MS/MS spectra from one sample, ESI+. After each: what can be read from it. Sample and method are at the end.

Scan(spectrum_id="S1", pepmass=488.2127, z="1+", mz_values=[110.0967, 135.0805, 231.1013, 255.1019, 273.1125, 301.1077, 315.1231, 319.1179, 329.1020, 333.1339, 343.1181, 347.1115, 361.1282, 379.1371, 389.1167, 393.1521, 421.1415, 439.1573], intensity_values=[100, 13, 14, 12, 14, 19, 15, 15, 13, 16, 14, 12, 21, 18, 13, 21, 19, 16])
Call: The ion is C22H34NO11+. Another ion of the same compound would help confirm this. Estimated probability 0.93. Elutes at 7.3 min.
Peak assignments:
  110.0967 = C7H12N+
  135.0805 = C9H11O+
  231.1013 = C14H15O3+
  255.1019 = C16H15O3+
  343.1181 = C19H19O6+ loss of C3H15NO5
  361.1282 = C19H21O7+ loss of C3H13NO4

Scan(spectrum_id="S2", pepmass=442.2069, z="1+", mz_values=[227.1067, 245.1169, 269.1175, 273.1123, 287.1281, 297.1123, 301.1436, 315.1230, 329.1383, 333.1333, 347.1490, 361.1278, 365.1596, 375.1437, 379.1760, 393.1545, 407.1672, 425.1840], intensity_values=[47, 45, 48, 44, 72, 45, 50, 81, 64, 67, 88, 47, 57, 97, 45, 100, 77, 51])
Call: C21H32NO9+; most likely C21H28O9 as [M+NH4]+. No structure assigned. Estimated probability 0.98. Elutes at 7.2 min.
Peak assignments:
  227.1067 = C15H15O2+
  245.1169 = C15H17O3+ loss of C6H15NO6
  297.1123 = C18H17O4+ loss of C3H15NO5
  301.1436 = C18H21O4+ loss of C3H11NO5
  315.1230 = C18H19O5+ loss of C3H13NO4
  329.1383 = C19H21O5+ loss of C2H11NO4
  333.1333 = C18H21O6+ loss of C3H11NO3
  347.1490 = C19H23O6+ loss of C2H9NO3
  365.1596 = C19H25O7+ loss of C2H7NO2
  375.1437 = C20H23O7+ loss of CH9NO2
  379.1760 = C20H27O7+ loss of CH5NO2
  393.1545 = C20H25O8+ loss of CH7NO

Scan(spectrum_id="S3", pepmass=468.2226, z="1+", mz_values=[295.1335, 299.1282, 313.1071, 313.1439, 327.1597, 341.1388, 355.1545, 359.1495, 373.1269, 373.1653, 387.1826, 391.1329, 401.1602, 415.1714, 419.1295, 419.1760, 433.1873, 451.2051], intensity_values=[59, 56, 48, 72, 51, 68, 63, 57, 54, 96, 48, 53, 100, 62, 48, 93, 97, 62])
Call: C23H34NO9+; most likely C23H30O9 as [M+NH4]+. No structure assigned. Estimated probability 0.99. Elutes at 7.3 min.
Peak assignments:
  327.1597 = C20H23O4+ loss of C3H11NO5
  341.1388 = C20H21O5+ loss of C3H13NO4
  355.1545 = C21H23O5+ loss of C2H11NO4
  359.1495 = C20H23O6+ loss of C3H11NO3
  373.1653 = C21H25O6+ loss of C2H9NO3
  401.1602 = C22H25O7+ loss of CH9NO2
  433.1873 = C23H29O8+ loss of H2O + NH3

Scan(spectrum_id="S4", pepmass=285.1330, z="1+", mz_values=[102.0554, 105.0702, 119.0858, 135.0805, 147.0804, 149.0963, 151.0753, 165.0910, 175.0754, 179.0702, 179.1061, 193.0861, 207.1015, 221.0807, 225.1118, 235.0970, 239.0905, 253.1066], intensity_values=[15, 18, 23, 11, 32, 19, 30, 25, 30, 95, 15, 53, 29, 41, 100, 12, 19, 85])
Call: C14H21O6+; most likely C14H20O6 as [M+H]+. No structure assigned. Estimated probability 0.99. Elutes at 7.2 min.
Peak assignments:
  105.0702 = C8H9+ loss of C6H12O6
  119.0858 = C9H11+ loss of C5H10O6
  135.0805 = C9H11O+ loss of C5H10O5
  147.0804 = C10H11O+ loss of C4H10O5
  149.0963 = C10H13O+ loss of C4H8O5
  151.0753 = C9H11O2+ loss of C5H10O4
  165.0910 = C10H13O2+ loss of C4H8O4
  175.0754 = C11H11O2+ loss of C3H10O4
  179.0702 = C10H11O3+ loss of C4H10O3
  179.1061 = C11H15O2+ loss of C3H6O4
  193.0861 = C11H13O3+ loss of C3H8O3
  207.1015 = C12H15O3+ loss of C2H6O3
  221.0807 = C12H13O4+ loss of C2H8O2
  225.1118 = C12H17O4+ loss of C2H4O2
  235.0970 = C13H15O4+ loss of CH6O2

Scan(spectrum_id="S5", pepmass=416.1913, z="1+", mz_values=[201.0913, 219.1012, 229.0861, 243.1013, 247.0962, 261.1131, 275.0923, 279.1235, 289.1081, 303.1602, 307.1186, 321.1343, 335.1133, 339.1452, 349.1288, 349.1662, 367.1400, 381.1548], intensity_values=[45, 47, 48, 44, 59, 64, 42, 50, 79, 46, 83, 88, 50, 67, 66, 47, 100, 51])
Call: C19H30NO9+; most likely C19H26O9 as [M+NH4]+. No structure assigned. Estimated probability 0.96. Elutes at 7.3 min.
Peak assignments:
  201.0913 = C13H13O2+
  219.1012 = C13H15O3+ loss of C6H15NO6
  279.1235 = C15H19O5+ loss of C4H11NO4
  289.1081 = C16H17O5+ loss of C3H13NO4
  303.1602 = C18H23O4+ loss of CH7NO5
  307.1186 = C16H19O6+ loss of C3H11NO3
  321.1343 = C17H21O6+ loss of C2H9NO3
  335.1133 = C17H19O7+ loss of C2H11NO2
  339.1452 = C17H23O7+ loss of C2H7NO2
  349.1288 = C18H21O7+ loss of CH9NO2
  367.1400 = C18H23O8+ loss of CH7NO
  381.1548 = C19H25O8+ loss of H2O + NH3

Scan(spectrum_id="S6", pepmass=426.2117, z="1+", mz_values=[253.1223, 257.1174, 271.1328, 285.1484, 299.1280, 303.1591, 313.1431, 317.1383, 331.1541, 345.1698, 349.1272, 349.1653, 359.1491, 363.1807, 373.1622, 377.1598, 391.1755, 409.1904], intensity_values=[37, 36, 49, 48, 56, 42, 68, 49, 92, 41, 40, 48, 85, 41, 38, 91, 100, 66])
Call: C21H32NO8+; most likely C21H28O8 as [M+NH4]+. No structure assigned. Estimated probability 0.97. Elutes at 7.3 min.
Peak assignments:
  285.1484 = C18H21O3+ loss of C3H11NO5
  299.1280 = C18H19O4+ loss of C3H13NO4
  303.1591 = C18H23O4+ loss of C3H9NO4
  317.1383 = C18H21O5+ loss of C3H11NO3
  331.1541 = C19H23O5+ loss of C2H9NO3
  345.1698 = C20H25O5+ loss of CH7NO3
  349.1653 = C19H25O6+ loss of C2H7NO2
  359.1491 = C20H23O6+ loss of CH9NO2
  363.1807 = C20H27O6+ loss of CH5NO2
  377.1598 = C20H25O7+ loss of CH7NO
  391.1755 = C21H27O7+ loss of H2O + NH3

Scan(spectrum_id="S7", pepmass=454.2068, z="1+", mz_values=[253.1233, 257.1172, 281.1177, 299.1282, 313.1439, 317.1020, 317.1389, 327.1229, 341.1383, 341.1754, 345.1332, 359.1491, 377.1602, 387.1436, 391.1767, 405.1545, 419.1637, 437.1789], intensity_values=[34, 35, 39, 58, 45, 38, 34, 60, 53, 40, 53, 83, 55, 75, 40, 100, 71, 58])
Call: C22H32NO9+; most likely C22H28O9 as [M+NH4]+. No structure assigned. Estimated probability 0.98. Elutes at 7.2 min.
Peak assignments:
  257.1172 = C16H17O3+ loss of C6H15NO6
  313.1439 = C19H21O4+ loss of C3H11NO5
  317.1389 = C18H21O5+ loss of C4H11NO4
  327.1229 = C19H19O5+ loss of C3H13NO4
  341.1383 = C20H21O5+ loss of C2H11NO4
  341.1754 = C21H25O4+ loss of CH7NO5
  345.1332 = C19H21O6+ loss of C3H11NO3
  359.1491 = C20H23O6+ loss of C2H9NO3
  377.1602 = C20H25O7+ loss of C2H7NO2
  387.1436 = C21H23O7+ loss of CH9NO2
  391.1767 = C21H27O7+ loss of CH5NO2
  405.1545 = C21H25O8+ loss of CH7NO

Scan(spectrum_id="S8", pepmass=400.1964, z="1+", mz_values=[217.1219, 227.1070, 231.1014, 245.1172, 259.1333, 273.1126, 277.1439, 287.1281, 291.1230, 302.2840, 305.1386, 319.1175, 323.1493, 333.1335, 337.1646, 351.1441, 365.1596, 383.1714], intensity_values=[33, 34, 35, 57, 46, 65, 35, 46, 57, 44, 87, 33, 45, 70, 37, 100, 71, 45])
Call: C19H30NO8+; most likely C19H26O8 as [M+NH4]+. No structure assigned. Estimated probability 0.98. Elutes at 7.3 min.
Peak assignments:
  217.1219 = C14H17O2+ loss of C5H13NO6
  259.1333 = C16H19O3+ loss of C3H11NO5
  273.1126 = C16H17O4+ loss of C3H13NO4
  277.1439 = C16H21O4+ loss of C3H9NO4
  287.1281 = C17H19O4+ loss of C2H11NO4
  291.1230 = C16H19O5+ loss of C3H11NO3
  305.1386 = C17H21O5+ loss of C2H9NO3
  319.1175 = C17H19O6+ loss of C2H11NO2
  323.1493 = C17H23O6+ loss of C2H7NO2
  333.1335 = C18H21O6+ loss of CH9NO2
  337.1646 = C18H25O6+ loss of CH5NO2
  351.1441 = C18H23O7+ loss of CH7NO
  365.1596 = C19H25O7+ loss of H2O + NH3
  383.1714 = C19H27O8+ loss of NH3

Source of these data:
Source given for the study: environmental samples
MS platform: Q Exactive
Setting: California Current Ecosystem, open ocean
Extract: solid-phase extraction, PPL cartridge
Material: seawater dissolved organic matter
Project: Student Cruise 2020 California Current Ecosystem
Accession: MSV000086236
